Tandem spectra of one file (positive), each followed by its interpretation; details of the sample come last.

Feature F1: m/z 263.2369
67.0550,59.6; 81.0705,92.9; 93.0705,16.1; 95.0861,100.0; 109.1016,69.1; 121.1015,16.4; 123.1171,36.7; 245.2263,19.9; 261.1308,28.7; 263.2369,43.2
Assigned ions: 109.1016 C8H13+, 95.0861 C7H11+, 81.0705 C6H9+. Composition C18H31O+; not identified further. Likely class: Fatty Acyls. (p = 1.00). Observed at 18.2 min.

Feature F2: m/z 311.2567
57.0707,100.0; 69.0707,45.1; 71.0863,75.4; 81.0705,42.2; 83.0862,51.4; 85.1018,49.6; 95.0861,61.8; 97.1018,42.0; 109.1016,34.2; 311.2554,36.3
Peaks explained: 71.0863 C5H11+, 57.0707 C4H9+. The ion is best explained as C19H35O3+. Observed at 19.0 min.

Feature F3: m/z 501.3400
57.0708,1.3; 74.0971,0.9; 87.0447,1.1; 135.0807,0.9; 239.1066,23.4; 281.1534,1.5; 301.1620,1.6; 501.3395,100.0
Unknown. Observed at 18.3 min.

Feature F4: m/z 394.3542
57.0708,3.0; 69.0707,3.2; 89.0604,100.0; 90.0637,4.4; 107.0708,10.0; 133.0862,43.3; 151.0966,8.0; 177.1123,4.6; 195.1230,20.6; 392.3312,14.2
Assigned ions: 195.1230 C8H19O5+, 151.0966 C6H15O4+, 107.0708 C4H11O3+. Likely formula C21H44O5 ([M+NH4]+, ion C21H48NO5+). Likely class: Organooxygen compounds. (p = 0.96). Observed at 18.9 min.
Possible structures for C21H44O5 [M+NH4]+ (probability): 0.13 2-[2-[2-(2-tridecoxyethoxy)ethoxy]ethoxy]ethanol, CCCCCCCCCCCCCOCCOCCOCCOCCO; 0.06 2-[2-[2-(2-tridecan-7-yloxyethoxy)ethoxy]ethoxy]ethanol, CCCCCCC(CCCCCC)OCCOCCOCCOCCO; 0.04 CCCCCCCCCCCC(C)OCCOCCOCCOCCO (in silico); 0.77 not listed

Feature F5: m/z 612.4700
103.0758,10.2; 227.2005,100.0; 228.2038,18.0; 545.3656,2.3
Peaks explained: 227.2005 C14H27O2+, 103.0758 C5H11O2+. Likely formula C31H62O10 ([M+NH4]+, ion C31H66NO10+). (p = 0.99). Observed at 17.9 min.
Possible structures for C31H62O10 [M+NH4]+ (probability): 0.48 CCCCCCCCCCCC(=O)OCCOCCOCCOCCOCCOCCOCCOCCOC(C)C; 0.52 not listed

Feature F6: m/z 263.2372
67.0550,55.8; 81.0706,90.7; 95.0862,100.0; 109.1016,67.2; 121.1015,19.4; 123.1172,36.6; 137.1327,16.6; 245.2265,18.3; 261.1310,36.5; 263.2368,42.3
Main product ions: 109.1016 C8H13+, 95.0862 C7H11+, 81.0706 C6H9+. Composition C18H31O+; not identified further. Likely class: Fatty Acyls. (p = 1.00). Observed at 18.7 min.

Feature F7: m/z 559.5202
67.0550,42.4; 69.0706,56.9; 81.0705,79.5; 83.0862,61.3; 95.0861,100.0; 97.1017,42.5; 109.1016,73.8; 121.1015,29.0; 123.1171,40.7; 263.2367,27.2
Peaks explained: 109.1016 C8H13+, 95.0861 C7H11+, 81.0705 C6H9+. Composition C36H67N2O2+; not identified further. (p = 0.95). Observed at 18.2 min.

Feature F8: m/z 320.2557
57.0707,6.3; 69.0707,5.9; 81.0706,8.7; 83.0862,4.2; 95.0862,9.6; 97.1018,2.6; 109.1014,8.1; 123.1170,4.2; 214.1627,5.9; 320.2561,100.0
Composition C18H35NNaO2+; not identified further. Another ion of the same compound would help confirm this. (p = 0.96). Observed at 16.9 min.

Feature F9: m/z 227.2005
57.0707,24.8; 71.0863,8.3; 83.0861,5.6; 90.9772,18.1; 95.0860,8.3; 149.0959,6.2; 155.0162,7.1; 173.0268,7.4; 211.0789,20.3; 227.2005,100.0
Fragments: 95.0860 C7H11+, 83.0861 C6H11+, 71.0863 C5H11+, 57.0707 C4H9+. Composition C14H27O2+; not identified further. (p = 1.00). Observed at 17.1 min.

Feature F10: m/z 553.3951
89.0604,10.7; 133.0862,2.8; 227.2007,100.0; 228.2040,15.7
Peaks explained: 227.2007 C14H27O2+, 89.0604 C4H9O2+. Composition C28H57O10+; not identified further. (p = 0.99). Observed at 16.9 min.

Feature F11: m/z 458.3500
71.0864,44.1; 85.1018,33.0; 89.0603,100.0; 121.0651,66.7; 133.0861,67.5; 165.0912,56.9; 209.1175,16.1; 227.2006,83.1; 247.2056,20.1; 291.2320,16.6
Peaks explained: 227.2006 C14H27O2+, 121.0651 C8H9O+. Composition C25H48NO6+; not identified further. Likely class: Benzene and substituted derivatives. (p = 1.00). Observed at 17.3 min.

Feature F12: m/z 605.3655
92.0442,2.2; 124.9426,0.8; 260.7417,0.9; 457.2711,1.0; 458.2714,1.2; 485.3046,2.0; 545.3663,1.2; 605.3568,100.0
No confident match or formula. Observed at 17.9 min.

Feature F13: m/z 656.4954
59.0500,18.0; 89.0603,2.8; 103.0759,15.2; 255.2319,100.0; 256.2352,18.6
Fragment formulas: 255.2319 C16H31O2+, 103.0759 C5H11O2+, 59.0500 C3H7O+. Likely formula C33H66O11 ([M+NH4]+, ion C33H70NO11+). (p = 0.99). Observed at 19.8 min.
Possible structures for C33H66O11 [M+NH4]+ (probability): 0.21 CCCCCCCCCCCCCC(=O)OCCOCCOCCOCCOCCOCCOCCOCCOCCOC (in silico); 0.79 not listed

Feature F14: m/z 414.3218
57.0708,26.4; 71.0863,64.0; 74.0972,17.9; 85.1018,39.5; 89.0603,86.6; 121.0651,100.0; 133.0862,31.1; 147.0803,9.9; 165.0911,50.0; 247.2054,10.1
Assigned ions: 165.0911 C10H13O2+, 121.0651 C8H9O+, 85.1018 C6H13+, 71.0863 C5H11+. Composition C23H44NO5+; not identified further. (p = 1.00). Observed at 17.3 min.

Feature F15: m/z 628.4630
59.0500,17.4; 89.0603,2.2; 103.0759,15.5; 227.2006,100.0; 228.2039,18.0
Fragment formulas: 227.2006 C14H27O2+, 103.0759 C5H11O2+, 59.0500 C3H7O+. Likely formula C31H62O11 ([M+NH4]+, ion C31H66NO11+). (p = 0.97). Observed at 17.6 min.
Possible structures for C31H62O11 [M+NH4]+ (probability): 0.58 CCCCCCCCCCCC(=O)OCCOCCOCCOCCOCCOCCOCCOCCOCCOC; 0.42 not listed

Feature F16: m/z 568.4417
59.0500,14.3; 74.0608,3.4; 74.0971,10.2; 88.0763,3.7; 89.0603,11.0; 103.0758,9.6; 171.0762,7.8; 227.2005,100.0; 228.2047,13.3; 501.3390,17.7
Fragment formulas: 227.2005 C14H27O2+, 103.0758 C5H11O2+, 89.0603 C4H9O2+, 59.0500 C3H7O+. Likely formula C29H58O9 ([M+NH4]+, ion C29H62NO9+). (p = 0.95). Observed at 18.1 min.
Possible structures for C29H58O9 [M+NH4]+ (probability): 0.33 CCCCCCCCCCCC(=O)OCCOCCOCCOCCOCCOCCOCCOC(C)C; 0.67 not listed

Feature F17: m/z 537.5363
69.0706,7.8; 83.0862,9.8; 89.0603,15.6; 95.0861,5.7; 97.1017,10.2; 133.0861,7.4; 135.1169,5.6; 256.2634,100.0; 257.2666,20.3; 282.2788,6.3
Composition C34H69N2O2+; not identified further. Likely class: Fatty Acyls. (p = 0.90). Observed at 19.7 min.

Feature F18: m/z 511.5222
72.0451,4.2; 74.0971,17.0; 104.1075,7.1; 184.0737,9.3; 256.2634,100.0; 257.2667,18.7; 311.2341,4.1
Fragment formulas: 256.2634 C16H34NO+, 74.0971 C4H12N+. Composition C32H67N2O2+; not identified further. (p = 0.94). Observed at 19.2 min.

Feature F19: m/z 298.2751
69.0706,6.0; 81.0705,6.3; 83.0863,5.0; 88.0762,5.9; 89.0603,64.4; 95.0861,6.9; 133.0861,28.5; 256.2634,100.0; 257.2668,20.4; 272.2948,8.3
Assigned ions: 256.2634 C16H34NO+, 95.0861 C7H11+, 81.0705 C6H9+. Composition C18H36NO2+; not identified further. (p = 0.90). Observed at 19.3 min.

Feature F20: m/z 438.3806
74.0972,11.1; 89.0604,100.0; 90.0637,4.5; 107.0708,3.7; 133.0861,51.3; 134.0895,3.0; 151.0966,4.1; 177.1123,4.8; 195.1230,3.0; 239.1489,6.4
Assigned ions: 239.1489 C10H23O6+, 151.0966 C6H15O4+. Likely formula C23H48O6 ([M+NH4]+, ion C23H52NO6+). Likely class: Organooxygen compounds. (p = 0.93). Observed at 18.9 min.
Possible structures for C23H48O6 [M+NH4]+ (probability): 0.28 2-[2-[2-[2-(2-tridecoxyethoxy)ethoxy]ethoxy]ethoxy]ethanol, CCCCCCCCCCCCCOCCOCCOCCOCCOCCO; 0.72 not listed

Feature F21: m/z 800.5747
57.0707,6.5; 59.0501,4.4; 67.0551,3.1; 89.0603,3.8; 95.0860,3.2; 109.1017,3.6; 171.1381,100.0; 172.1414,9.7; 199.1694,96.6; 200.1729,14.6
Peaks explained: 199.1694 C12H23O2+, 171.1381 C10H19O2+, 57.0707 C4H9+. Likely formula C40H78O14 ([M+NH4]+, ion C40H82NO14+). (p = 0.97). Observed at 19.7 min.
Possible structures for C40H78O14 [M+NH4]+ (probability): 0.47 CCCCCCCCCC(=O)OCCOCCOCCOCCOCCOCCOCCOCCOCCOCCOCCOC(=O)CCCCCCC; 0.18 CCCCCCCCCCCC(=O)OCCOCCOCCOCCOCCOCCOCCOCCOCCOCCOCCOC(=O)CCCCC; 0.08 CCCCCCCCCC(=O)OCCOCCOCCOCCOCCOCCOCCOCCOCCOCCOCCOC(=O)C(CC)CCCC; 0.27 not listed

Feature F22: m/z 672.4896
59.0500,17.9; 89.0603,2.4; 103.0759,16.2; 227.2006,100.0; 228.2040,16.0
Fragment formulas: 227.2006 C14H27O2+, 103.0759 C5H11O2+, 59.0500 C3H7O+. Likely formula C33H66O12 ([M+NH4]+, ion C33H70NO12+). Likely class: Fatty Acyls. (p = 0.99). Observed at 17.5 min.
Possible structures for C33H66O12 [M+NH4]+ (probability): 0.61 CCCCCCCCCCCC(=O)OCCOCCOCCOCCOCCOCCOCCOCCOCCOCCOC; 0.39 not listed

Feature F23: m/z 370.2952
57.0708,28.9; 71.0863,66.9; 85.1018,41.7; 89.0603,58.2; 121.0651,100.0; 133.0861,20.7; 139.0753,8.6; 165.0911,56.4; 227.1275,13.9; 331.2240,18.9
Composition C21H40NO4+; not identified further. (p = 1.00). Observed at 17.4 min.

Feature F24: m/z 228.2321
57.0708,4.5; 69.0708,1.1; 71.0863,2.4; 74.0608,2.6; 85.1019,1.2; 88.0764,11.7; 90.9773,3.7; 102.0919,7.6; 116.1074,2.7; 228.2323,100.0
Main product ions: 102.0919 C5H12NO+, 88.0764 C4H10NO+, 57.0708 C4H9+. Composition C14H30NO+; not identified further. Likely class: Fatty Acyls. (p = 1.00). Observed at 17.6 min.

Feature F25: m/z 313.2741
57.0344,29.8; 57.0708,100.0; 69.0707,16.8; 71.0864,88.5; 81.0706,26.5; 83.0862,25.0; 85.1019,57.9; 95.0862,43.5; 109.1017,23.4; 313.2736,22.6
Peaks explained: 95.0862 C7H11+, 85.1019 C6H13+, 71.0864 C5H11+, 57.0708 C4H9+. Composition C19H37O3+; not identified further. Likely class: Glycerolipids. (p = 1.00). Observed at 19.6 min.

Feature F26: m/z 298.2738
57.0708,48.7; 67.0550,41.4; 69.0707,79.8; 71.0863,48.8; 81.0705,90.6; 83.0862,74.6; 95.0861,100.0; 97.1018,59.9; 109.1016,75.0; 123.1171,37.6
Fragments: 109.1016 C8H13+, 97.1018 C7H13+, 95.0861 C7H11+, 83.0862 C6H11+, 81.0705 C6H9+, 69.0707 C5H9+. Composition C18H36NO2+; not identified further. (p = 1.00). Observed at 16.9 min.

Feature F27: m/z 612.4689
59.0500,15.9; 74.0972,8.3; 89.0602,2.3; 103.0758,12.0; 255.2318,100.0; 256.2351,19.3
Assigned ions: 255.2318 C16H31O2+, 103.0758 C5H11O2+, 59.0500 C3H7O+. Likely formula C31H62O10 ([M+NH4]+, ion C31H66NO10+). Likely class: Fatty Acyls. (p = 0.99). Observed at 19.8 min.
Possible structures for C31H62O10 [M+NH4]+ (probability): 0.20 CCCCCCCCCCCCCC(=O)OCCOCCOCCOCCOCCOCCOCCOCCOC (in silico); 0.80 not listed

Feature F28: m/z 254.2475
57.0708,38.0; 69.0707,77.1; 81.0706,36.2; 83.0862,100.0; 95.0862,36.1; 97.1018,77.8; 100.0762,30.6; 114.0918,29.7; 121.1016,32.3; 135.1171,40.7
Assigned ions: 135.1171 C10H15+, 97.1018 C7H13+, 83.0862 C6H11+, 69.0707 C5H9+. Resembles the [M+H]+ spectrum of FA 18:1 amide (m/z 282.2791); the precursor differs by -C2H4. 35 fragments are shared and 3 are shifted. That gives C16H31NO ([M+H]+). Reads as C2H4 fewer (chain two carbons shorter). Observed at 17.8 min.

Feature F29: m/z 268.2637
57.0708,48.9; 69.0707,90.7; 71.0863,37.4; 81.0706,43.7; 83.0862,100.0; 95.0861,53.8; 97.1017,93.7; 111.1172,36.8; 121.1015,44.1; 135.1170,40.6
Fragments: 121.1015 C9H13+, 97.1017 C7H13+, 95.0861 C7H11+, 83.0862 C6H11+, 69.0707 C5H9+, 57.0708 C4H9+. Level 3: related to FA 18:1 amide, with -CH2 (-14.0157 Da). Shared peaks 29, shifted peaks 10. Formula C17H33NO, [M+H]+. Suggests one CH2 fewer (demethylated form or lower homolog). Observed at 18.7 min.

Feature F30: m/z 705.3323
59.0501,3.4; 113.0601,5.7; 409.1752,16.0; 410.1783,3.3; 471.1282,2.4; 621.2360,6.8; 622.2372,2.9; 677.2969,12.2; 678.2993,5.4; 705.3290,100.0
Unassigned. Observed at 18.9 min.

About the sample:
Organism or sample type: Theonella swinhoei
Mass spectrometer: Q Exactive
Study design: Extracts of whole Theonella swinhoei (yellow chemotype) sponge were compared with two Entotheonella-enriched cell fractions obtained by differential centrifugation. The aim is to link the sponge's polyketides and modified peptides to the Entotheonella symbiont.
Strain: yellow chemotype
Project: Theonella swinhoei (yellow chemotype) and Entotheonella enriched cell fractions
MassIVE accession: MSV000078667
